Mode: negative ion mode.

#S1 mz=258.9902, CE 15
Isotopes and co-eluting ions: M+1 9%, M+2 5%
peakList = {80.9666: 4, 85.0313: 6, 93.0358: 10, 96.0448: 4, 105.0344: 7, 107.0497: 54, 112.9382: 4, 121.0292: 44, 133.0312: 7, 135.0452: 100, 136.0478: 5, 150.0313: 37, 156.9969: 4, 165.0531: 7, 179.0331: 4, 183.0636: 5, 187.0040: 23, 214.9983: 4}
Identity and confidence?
C9H7O7S-; most likely C9H8O7S as [M-H]-. No structure assigned. Confidence 0.97. tR 69 s.
Peak formulas, by exact mass: 135.0452 C8H7O2-; 121.0292 C7H5O2-; 107.0497 C7H7O-; 105.0344 C7H5O-; 93.0358 C6H5O-; 80.9666 HO3S-
Candidates for C9H8O7S [M-H]-, with the chance of each: 10% 2-oxo-3-[4-(sulfooxy)phenyl]propanoic acid, O=C(O)C(=O)Cc1ccc(OS(=O)(=O)O)cc1; 90% something else

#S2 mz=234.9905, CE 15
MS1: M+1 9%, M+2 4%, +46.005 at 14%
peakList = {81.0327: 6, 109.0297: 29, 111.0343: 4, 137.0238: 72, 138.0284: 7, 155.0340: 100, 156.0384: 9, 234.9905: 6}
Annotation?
C7H7O7S-; most likely C7H8O7S as [M-H]-. No structure assigned. Likely class: Organic sulfuric acids and derivatives. Confidence 0.98. tR 77 s.
Peak formulas, by exact mass: 234.9905 C7H7O7S- precursor; 155.0340 C7H7O4- (loss of SO3); 137.0238 C7H5O3- (loss of H2O4S); 109.0297 C6H5O2-
Candidates for C7H8O7S [M-H]-, with the chance of each: 9% O=S(=O)(O)Oc1c(O)cc(CO)cc1O (in silico); 4% O=S(=O)(O)Oc1cc(CO)cc(O)c1O (in silico); 87% something else

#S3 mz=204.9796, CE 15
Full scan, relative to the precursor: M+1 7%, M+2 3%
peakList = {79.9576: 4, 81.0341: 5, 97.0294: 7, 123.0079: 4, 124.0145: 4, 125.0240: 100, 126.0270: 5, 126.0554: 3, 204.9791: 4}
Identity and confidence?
C6H5O6S-; most likely C6H6O6S as [M-H]-. No structure assigned. Likely class: Organic sulfuric acids and derivatives. Confidence 0.97. tR 90 s.
Peak formulas, by exact mass: 204.9791 C6H5O6S- precursor; 125.0240 C6H5O3- (loss of SO3); 97.0294 C5H5O2-; 81.0341 C5H5O-
Candidates for C6H6O6S [M-H]-, with the chance of each: 6% Pyrogallol-2-O-sulfate, O=S(=O)(O)Oc1c(O)cccc1O; 6% 4-hydroxycatechol sulfate, O=S(=O)(O)Oc1cc(O)ccc1O; 4% Pyrogallol-1-O-sulphate, O=S(=O)(O)Oc1cccc(O)c1O; 4% (3,4-dihydroxyphenyl) hydrogen sulfate, O=S(=O)(O)Oc1ccc(O)c(O)c1 (in silico); 80% something else

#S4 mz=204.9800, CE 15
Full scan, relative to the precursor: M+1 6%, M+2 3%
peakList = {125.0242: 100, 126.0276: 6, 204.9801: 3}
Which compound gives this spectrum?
C6H5O6S-; most likely C6H6O6S as [M-H]-. No structure assigned. Likely class: Organic sulfuric acids and derivatives. Confidence 0.99. tR 114 s.
Peak formulas, by exact mass: 204.9801 C6H5O6S- precursor; 125.0242 C6H5O3- (loss of SO3)
Candidates for C6H6O6S [M-H]-, with the chance of each: 6% Pyrogallol-2-O-sulfate, O=S(=O)(O)Oc1c(O)cccc1O; 6% 4-hydroxycatechol sulfate, O=S(=O)(O)Oc1cc(O)ccc1O; 4% Pyrogallol-1-O-sulphate, O=S(=O)(O)Oc1cccc(O)c1O; 4% (3,4-dihydroxyphenyl) hydrogen sulfate, O=S(=O)(O)Oc1ccc(O)c(O)c1 (in silico); 80% something else

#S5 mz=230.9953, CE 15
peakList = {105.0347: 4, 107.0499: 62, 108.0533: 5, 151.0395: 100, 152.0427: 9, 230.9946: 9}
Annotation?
C8H7O6S-; most likely C8H8O6S as [M-H]-. No structure assigned. Confidence 0.96. tR 119 s.
Peak formulas, by exact mass: 230.9946 C8H7O6S- precursor; 151.0395 C8H7O3- (loss of SO3); 107.0499 C7H7O-
Candidates for C8H8O6S [M-H]-, with the chance of each: 35% 2-[4-(sulfooxy)phenyl]acetic acid, O=C(O)Cc1ccc(OS(=O)(=O)O)cc1; 4% 3-Hydroxyphenylaceitic acid sulfate, O=C(O)Cc1cccc(OS(=O)(=O)O)c1; 61% something else

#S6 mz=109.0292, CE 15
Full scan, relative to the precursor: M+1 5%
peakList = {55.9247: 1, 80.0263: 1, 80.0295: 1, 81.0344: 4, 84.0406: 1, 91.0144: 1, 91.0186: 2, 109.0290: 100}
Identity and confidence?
C6H5O2-; most likely C6H6O2 as [M-H]-. No structure assigned. Confidence 0.97. tR 119 s.
Peak formulas, by exact mass: 109.0290 C6H5O2- precursor; 81.0344 C5H5O- (loss of CO)
Candidates for C6H6O2 [M-H]-, with the chance of each: 49% Hydroquinone, Oc1ccc(O)cc1; 4% Catechol, Oc1ccccc1O; 4% hydroxycyclohexa-2,5-dienone, O=C1C=CCC=C1O; 43% something else

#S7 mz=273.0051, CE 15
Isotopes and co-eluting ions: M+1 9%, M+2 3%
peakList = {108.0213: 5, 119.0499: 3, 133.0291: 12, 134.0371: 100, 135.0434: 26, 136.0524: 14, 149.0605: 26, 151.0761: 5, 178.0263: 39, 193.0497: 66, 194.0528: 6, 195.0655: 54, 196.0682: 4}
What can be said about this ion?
C10H9O7S-; most likely C10H10O7S as [M-H]-. No structure assigned. Likely class: Cinnamic acids and derivatives. Confidence 0.99. tR 128 s.
Peak formulas, by exact mass: 193.0497 C10H9O4- (loss of SO3); 149.0605 C9H9O2-; 133.0291 C8H5O2-
Candidates for C10H10O7S [M-H]-, with the chance of each: 34% ferulic acid 4-sulfate, COc1cc(C=CC(=O)O)ccc1OS(=O)(=O)O; 5% Isoferulic acid 3-sulfate, COc1ccc(C=CC(=O)O)cc1OS(=O)(=O)O; 5% COc1ccc(C=CC(=O)O)c(OS(=O)(=O)O)c1 (in silico); 56% something else

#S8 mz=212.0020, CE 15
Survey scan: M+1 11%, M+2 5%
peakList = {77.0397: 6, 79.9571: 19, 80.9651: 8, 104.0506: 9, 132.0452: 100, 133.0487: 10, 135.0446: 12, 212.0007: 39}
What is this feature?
Level 3: C8H7NO4S | [M-H]- | Indoxyl sulfate or isomer | c1cccc2[nH]cc(OS(=O)(=O)O)c12. Belongs to Organic sulfuric acids and derivatives. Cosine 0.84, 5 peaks. tR 131 s.
Peak formulas, by exact mass: 212.0007 C8H6NO4S- precursor; 132.0452 C8H6NO- (loss of SO3); 104.0506 C7H6N-; 80.9651 HO3S-; 77.0397 C6H5-

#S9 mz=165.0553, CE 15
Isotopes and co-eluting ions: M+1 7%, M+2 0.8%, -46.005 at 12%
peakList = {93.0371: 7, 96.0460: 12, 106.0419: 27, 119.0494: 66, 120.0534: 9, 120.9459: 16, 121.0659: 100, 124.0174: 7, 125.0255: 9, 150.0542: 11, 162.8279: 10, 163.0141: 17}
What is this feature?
Composition C9H9O3-; not identified further. Confidence 1.00. tR 132 s.
Peak formulas, by exact mass: 125.0255 C6H5O3- (loss of C3H4); 121.0659 C8H9O- (loss of CO2); 119.0494 C8H7O- (loss of CH2O2)

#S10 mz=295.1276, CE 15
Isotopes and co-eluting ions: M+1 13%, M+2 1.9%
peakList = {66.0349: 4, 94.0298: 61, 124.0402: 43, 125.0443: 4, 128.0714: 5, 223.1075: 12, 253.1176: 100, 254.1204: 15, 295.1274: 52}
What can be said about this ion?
C14H19N2O5-; most likely C14H20N2O5 as [M-H]-. No structure assigned. Likely class: Carboxylic acids and derivatives. Confidence 0.99. tR 140 s.
Peak formulas, by exact mass: 295.1274 C14H19N2O5- precursor; 253.1176 C12H17N2O4- (loss of C2H2O); 223.1075 C11H15N2O3- (loss of C3H4O2); 128.0714 C6H10NO2-; 124.0402 C6H6NO2-; 94.0298 C5H4NO-
Candidates for C14H20N2O5 [M-H]-, with the chance of each: 19% CC(=O)NC(CCCCn1c(C=O)ccc1CO)C(=O)O (in silico); 81% something else

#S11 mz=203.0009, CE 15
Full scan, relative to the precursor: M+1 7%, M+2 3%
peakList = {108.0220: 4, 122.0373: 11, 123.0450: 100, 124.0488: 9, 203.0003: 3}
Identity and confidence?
C7H7O5S-; most likely C7H8O5S as [M-H]-. No structure assigned. Likely class: Organic sulfuric acids and derivatives. Confidence 0.97. tR 161 s.
Peak formulas, by exact mass: 203.0003 C7H7O5S- precursor; 123.0450 C7H7O2- (loss of SO3)
Candidates for C7H8O5S [M-H]-, with the chance of each: 26% 2-Methoxyphenol sulfate, COc1ccccc1OS(=O)(=O)O; 7% 3-Methoxyphenol sulfate, COc1cccc(OS(=O)(=O)O)c1; 67% something else

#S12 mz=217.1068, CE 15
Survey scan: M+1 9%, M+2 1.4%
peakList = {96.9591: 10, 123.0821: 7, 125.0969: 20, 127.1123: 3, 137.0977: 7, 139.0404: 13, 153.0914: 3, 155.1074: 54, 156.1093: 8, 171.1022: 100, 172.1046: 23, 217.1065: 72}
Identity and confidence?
Composition C10H17O5-; not identified further. Confidence 1.00. tR 173 s.
Peak formulas, by exact mass: 217.1065 C10H17O5- precursor; 171.1022 C9H15O3- (loss of CH2O2); 155.1074 C9H15O2- (loss of CH2O3); 139.0404 C7H7O3- (loss of C3H10O2); 137.0977 C9H13O- (loss of CH4O4); 125.0969 C8H13O- (loss of C2H4O4); 123.0821 C8H11O- (loss of C2H6O4)

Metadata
Mass spectrometer: Waters SYNAPT G2-S
